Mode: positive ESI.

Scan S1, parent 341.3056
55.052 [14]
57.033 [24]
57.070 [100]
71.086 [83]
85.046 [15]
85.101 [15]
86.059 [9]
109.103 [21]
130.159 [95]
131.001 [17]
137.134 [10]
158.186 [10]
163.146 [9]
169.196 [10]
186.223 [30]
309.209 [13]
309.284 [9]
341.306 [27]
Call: Composition C21H41O3+; not identified further. Eluted at 17.9 min.
Annotated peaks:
341.306 = C21H41O3+ precursor
169.196 = C12H25+
163.146 = C12H19+
109.103 = C8H13+
85.101 = C6H13+
71.086 = C5H11+
57.070 = C4H9+
57.033 = C3H5O+
55.052 = C4H7+

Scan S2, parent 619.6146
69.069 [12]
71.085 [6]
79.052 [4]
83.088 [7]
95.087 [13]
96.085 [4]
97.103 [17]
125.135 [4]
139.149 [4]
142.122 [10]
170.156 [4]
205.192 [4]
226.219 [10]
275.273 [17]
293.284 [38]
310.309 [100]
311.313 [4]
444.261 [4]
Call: Composition C40H79N2O2+; not identified further. Eluted at 17.9 min.
Annotated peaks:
310.309 = C20H40NO+
293.284 = C20H37O+
275.273 = C20H35+
142.122 = C8H16NO+
97.103 = C7H13+
95.087 = C7H11+
79.052 = C6H7+
71.085 = C5H11+
69.069 = C5H9+

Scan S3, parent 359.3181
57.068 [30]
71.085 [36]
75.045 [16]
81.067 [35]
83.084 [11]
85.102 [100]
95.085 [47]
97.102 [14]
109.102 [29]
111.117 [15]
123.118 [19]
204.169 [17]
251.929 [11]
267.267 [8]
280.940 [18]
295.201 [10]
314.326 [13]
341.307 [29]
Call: Level 3: C21H42O4 | [M+H]+ | MG 18:0 or isomer. Branching and the place of the chain on the backbone are not determined. Belongs to monoacylglycerol. Eluted at 18.1 min.
Annotated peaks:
341.307 = C21H41O3+ (loss of H2O)
267.267 = C18H35O+ (loss of C3H8O3)
123.118 = C9H15+
111.117 = C8H15+
109.102 = C8H13+
97.102 = C7H13+
95.085 = C7H11+
85.102 = C6H13+
83.084 = C6H11+
75.045 = C3H7O2+
71.085 = C5H11+
57.068 = C4H9+

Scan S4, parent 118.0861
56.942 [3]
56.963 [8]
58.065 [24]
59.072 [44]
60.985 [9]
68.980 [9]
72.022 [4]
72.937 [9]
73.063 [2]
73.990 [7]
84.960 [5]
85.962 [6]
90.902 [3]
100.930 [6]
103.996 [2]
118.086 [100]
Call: Composition C5H12NO2+; not identified further. Class: Carboxylic acids and derivatives. Eluted at 21.2 min.
Annotated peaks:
118.086 = C5H12NO2+ precursor
58.065 = C3H8N+ (loss of C2H4O2)

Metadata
Source: Mus musculus
Mass spectrometer: 6545 Q-TOF LC/MS
Health: ARDS model
Material: bronchoalveolar lavage fluid
Treatment: sham (no EV treatment)
Extract: chloroform-methanol-water (1:3:1)
Latitude and longitude as deposited: 40.00 N, 83.02 W
Project: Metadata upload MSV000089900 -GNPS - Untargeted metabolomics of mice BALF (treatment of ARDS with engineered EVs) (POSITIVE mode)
